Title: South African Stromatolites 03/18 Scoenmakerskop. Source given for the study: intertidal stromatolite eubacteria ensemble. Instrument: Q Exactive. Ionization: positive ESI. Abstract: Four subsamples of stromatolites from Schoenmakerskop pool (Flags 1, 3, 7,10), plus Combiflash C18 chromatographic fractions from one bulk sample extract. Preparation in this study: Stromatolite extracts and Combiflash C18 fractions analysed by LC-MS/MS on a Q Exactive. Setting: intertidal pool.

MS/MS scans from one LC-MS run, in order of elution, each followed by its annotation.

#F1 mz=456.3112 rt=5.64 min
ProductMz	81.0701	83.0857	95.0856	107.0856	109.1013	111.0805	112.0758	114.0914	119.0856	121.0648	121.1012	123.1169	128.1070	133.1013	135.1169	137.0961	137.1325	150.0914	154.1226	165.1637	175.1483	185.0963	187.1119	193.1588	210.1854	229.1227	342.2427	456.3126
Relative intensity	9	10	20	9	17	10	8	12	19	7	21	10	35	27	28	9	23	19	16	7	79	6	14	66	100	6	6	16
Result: Best formula C28H41NO4 as [M+H]+; not identified further.

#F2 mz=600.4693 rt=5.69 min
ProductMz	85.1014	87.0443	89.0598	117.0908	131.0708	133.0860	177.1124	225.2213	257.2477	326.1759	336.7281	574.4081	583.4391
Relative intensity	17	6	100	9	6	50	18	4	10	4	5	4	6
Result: C30H66NO10+; most likely C30H62O10 as [M+NH4]+. No structure assigned. Class: Organooxygen compounds. Estimated probability 0.96.
Candidates for C30H62O10 [M+NH4]+, with the chance of each: CCCCCCCCCCOCC(C)OCC(C)OCCOCCOCCOCCOCCOCCOCCO, p=51%; Polidocanol, CCCCCCCCCCCCOCCOCCOCCOCCOCCOCCOCCOCCOCCO, p=3%; something else, p=46%

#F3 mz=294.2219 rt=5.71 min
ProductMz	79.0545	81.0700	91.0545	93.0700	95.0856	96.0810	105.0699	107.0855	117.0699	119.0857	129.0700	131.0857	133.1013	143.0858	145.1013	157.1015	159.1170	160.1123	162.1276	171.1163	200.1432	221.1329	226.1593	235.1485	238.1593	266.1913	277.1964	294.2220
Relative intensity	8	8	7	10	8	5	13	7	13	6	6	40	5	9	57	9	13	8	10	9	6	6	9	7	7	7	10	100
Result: Ion formula C21H28N+; adduct and structure open. Estimated probability 1.00.

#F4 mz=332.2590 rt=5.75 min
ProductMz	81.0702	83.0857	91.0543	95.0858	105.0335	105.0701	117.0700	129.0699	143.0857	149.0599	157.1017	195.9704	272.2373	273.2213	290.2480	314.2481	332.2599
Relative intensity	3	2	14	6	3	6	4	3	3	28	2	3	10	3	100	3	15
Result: Fragment formulas: 290.2480 C19H32NO+, 272.2373 C19H30N+, 149.0599 C9H9O2+, 105.0701 C8H9+, 95.0858 C7H11+, 91.0543 C7H7+. Ion formula C21H34NO2+; adduct and structure open. Class: Benzene and substituted derivatives. Estimated probability 1.00.

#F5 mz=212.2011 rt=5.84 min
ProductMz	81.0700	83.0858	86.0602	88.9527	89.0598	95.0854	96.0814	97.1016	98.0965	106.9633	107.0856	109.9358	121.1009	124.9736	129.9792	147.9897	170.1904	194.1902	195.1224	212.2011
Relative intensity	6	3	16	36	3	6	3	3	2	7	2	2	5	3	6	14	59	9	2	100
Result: Ion formula C13H26NO+; adduct and structure open. Estimated probability 0.98.

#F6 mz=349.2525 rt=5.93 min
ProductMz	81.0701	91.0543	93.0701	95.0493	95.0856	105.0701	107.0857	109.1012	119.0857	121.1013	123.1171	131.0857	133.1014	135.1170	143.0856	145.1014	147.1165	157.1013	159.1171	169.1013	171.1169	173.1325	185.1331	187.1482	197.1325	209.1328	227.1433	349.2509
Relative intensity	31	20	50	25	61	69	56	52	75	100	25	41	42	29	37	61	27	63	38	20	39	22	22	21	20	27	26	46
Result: Fragment formulas: 121.1013 C9H13+, 119.0857 C9H11+. Ion formula C25H33O+; adduct and structure open. Estimated probability 0.91.
Candidates, with the chance of each: CC(C=O)=CC=CC=C(C)C=CC=C(C)C=CC1C(C)=CC(O)CC1(C)C as [M+H-H2O]+, p=9%; CC(C=O)=CC=CC=C(C)C=CC=C(C)C=CC1C(C)=CC=CC1(C)C as [M+H]+ (in silico), p=4%; CC(C)=CC=CC(C)=CC=CC(C)=CC=CC=C(C)C=CC=C(C)C=O as [M+H]+ (in silico), p=3%; something else, p=84%

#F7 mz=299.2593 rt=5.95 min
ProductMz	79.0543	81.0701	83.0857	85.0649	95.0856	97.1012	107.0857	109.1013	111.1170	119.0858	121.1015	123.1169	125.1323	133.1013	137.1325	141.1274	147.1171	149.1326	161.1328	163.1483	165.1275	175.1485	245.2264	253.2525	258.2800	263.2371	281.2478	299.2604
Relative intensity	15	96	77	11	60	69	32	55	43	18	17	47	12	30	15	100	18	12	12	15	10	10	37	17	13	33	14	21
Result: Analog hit: FA 18:2 | [M+H]+ | delta +18.0106 | +H2O. 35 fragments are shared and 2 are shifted. That gives C18H35O3+. Probably water added: a hydrated form, or a less dehydrated ion of the same compound; the site is not known. The scaffold is a hypothesis.

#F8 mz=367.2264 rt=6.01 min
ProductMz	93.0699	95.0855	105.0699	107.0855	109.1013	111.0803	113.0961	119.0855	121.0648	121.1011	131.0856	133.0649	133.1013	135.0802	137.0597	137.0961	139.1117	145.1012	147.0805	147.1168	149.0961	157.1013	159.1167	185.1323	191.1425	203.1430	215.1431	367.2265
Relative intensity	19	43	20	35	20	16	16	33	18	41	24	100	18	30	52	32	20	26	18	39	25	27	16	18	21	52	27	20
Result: Fragments: 203.1430 C14H19O+, 137.0597 C8H9O2+, 133.0649 C9H9O+, 95.0855 C7H11+. Ion formula C24H31O3+; adduct and structure open. Estimated probability 0.98.

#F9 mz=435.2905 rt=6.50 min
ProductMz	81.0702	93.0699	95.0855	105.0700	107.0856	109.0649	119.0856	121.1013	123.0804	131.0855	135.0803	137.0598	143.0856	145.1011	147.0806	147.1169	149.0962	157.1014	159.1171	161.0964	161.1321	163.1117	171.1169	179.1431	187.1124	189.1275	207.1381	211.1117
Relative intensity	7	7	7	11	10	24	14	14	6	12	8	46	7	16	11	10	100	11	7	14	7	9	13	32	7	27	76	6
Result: Fragment formulas: 207.1381 C13H19O2+, 149.0962 C10H13O+. Precursor ion composition C29H39O3+; no structure assigned.

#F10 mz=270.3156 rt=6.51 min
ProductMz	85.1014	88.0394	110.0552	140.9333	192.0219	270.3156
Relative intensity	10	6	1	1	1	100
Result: Ion formula C18H40N+; adduct and structure open. Class: Organonitrogen compounds. Estimated probability 1.00.

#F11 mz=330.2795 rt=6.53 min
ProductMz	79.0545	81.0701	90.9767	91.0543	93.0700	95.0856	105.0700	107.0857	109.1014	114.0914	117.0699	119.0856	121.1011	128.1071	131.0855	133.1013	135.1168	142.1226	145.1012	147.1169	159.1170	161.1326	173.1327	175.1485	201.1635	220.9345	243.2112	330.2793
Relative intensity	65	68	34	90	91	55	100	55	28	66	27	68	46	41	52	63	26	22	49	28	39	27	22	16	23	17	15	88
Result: Ion formula C22H36NO+; adduct and structure open. Estimated probability 0.99.

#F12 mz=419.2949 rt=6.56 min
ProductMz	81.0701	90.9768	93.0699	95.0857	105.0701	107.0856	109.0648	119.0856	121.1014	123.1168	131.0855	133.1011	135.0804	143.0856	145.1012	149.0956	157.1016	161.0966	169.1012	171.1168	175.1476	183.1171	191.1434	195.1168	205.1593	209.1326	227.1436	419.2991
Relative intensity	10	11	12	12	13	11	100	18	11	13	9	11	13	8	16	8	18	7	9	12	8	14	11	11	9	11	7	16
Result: Tentative composition C29H39O2+. Estimated probability 0.64.

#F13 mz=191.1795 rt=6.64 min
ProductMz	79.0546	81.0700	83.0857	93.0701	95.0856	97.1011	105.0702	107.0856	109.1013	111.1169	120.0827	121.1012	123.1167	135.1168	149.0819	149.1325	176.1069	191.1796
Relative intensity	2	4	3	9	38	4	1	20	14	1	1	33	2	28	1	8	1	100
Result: Ion formula C14H23+; adduct and structure open. Estimated probability 1.00.

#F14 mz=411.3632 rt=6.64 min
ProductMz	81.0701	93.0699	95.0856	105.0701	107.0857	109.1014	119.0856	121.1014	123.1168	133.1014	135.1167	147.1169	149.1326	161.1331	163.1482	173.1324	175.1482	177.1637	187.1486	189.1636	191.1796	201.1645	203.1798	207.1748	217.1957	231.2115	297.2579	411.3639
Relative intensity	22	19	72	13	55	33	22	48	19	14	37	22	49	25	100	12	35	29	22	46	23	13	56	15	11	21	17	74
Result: Ion formula C29H47O+; adduct and structure open. Class: Prenol lipids. Estimated probability 1.00.

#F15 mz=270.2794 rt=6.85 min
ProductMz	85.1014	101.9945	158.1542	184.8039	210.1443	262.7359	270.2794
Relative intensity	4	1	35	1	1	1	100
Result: Ion formula C17H36NO+; adduct and structure open. Estimated probability 0.99.

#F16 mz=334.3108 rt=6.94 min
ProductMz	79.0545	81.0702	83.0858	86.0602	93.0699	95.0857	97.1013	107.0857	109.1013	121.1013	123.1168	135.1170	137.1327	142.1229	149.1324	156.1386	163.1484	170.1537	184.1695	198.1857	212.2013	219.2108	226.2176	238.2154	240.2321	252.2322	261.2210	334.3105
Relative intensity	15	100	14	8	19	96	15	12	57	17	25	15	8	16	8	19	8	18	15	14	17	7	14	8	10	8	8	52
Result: Main product ions: 156.1386 C9H18NO+, 123.1168 C9H15+, 109.1013 C8H13+, 95.0857 C7H11+, 93.0699 C7H9+, 81.0702 C6H9+. Ion formula C22H40NO+; adduct and structure open. Estimated probability 1.00.

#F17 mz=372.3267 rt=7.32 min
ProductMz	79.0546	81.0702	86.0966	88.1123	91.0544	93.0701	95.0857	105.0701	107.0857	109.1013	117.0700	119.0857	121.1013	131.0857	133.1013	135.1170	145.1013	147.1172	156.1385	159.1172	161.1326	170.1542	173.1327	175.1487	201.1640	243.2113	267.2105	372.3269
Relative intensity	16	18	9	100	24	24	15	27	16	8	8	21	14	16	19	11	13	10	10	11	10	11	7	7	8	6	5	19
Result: Fragment formulas: 105.0701 C8H9+, 93.0701 C7H9+, 91.0544 C7H7+, 88.1123 C5H14N+. Ion formula C25H42NO+; adduct and structure open. Class: Fatty Acyls. Estimated probability 1.00.
Candidates, with the chance of each: amylamine-C20:5, CCC=CCC=CCC=CCC=CCC=CCCCC(=O)NCCCCC as [M+H]+, p=7%; CCCCCNC(=O)CCCC=CCC=CCC=CC=CC(O)CCCCC as [M+H-H2O]+ (in silico), p=6%; something else, p=87%

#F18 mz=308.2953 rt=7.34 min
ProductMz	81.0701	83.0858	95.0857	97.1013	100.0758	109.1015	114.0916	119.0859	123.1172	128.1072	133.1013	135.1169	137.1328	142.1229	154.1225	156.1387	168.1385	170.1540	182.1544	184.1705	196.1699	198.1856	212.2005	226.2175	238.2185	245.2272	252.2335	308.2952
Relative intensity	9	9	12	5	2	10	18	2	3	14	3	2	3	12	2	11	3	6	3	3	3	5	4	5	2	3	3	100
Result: Fragments: 128.1072 C7H14NO+, 114.0916 C6H12NO+, 95.0857 C7H11+. C20H38NO+; most likely C20H37NO as [M+H]+. No structure assigned. Class: Fatty Acyls. Estimated probability 0.77.

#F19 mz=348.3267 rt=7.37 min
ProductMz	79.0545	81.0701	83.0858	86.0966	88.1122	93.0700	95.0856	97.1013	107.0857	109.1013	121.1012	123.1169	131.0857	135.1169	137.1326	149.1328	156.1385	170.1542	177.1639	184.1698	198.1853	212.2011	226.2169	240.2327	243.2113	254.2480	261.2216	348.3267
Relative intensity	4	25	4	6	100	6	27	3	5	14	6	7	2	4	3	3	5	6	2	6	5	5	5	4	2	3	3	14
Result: Ion formula C23H42NO+; adduct and structure open. Class: Fatty Acyls. Estimated probability 1.00.

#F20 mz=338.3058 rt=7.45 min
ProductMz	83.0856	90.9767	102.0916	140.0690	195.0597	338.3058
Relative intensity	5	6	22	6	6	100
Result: Peaks explained: 102.0916 C5H12NO+, 83.0856 C6H11+. Ion formula C21H40NO2+; adduct and structure open. Estimated probability 0.94.
Candidates for C21H39NO2 [M+H]+, with the chance of each: CN(CC1CCOC2(CCC(C(C)(C)C)CC2)O1)C1CCCCC1, p=24%; CN(CC(O)CCOC1CC2CCC1(C)C2(C)C)C1CCCCC1, p=9%; CN(CCC1COC2(CCC(C(C)(C)C)CC2)O1)C1CCCCC1, p=7%; something else, p=60%

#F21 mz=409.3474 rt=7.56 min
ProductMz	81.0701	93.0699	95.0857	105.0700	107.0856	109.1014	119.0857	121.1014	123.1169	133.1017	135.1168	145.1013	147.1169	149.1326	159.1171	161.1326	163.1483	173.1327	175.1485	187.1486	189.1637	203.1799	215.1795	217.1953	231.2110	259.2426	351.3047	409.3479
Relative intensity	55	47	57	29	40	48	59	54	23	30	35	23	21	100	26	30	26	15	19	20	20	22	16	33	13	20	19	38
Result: Main product ions: 149.1326 C11H17+, 119.0857 C9H11+, 95.0857 C7H11+. Ion formula C29H45O+; adduct and structure open. Estimated probability 1.00.

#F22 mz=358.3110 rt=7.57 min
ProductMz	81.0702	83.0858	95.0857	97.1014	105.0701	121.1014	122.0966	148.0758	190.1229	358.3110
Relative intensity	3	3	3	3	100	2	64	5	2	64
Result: Peaks explained: 122.0966 C8H12N+, 105.0701 C8H9+. C24H40NO+; most likely C24H39NO as [M+H]+. No structure assigned. Estimated probability 0.97.
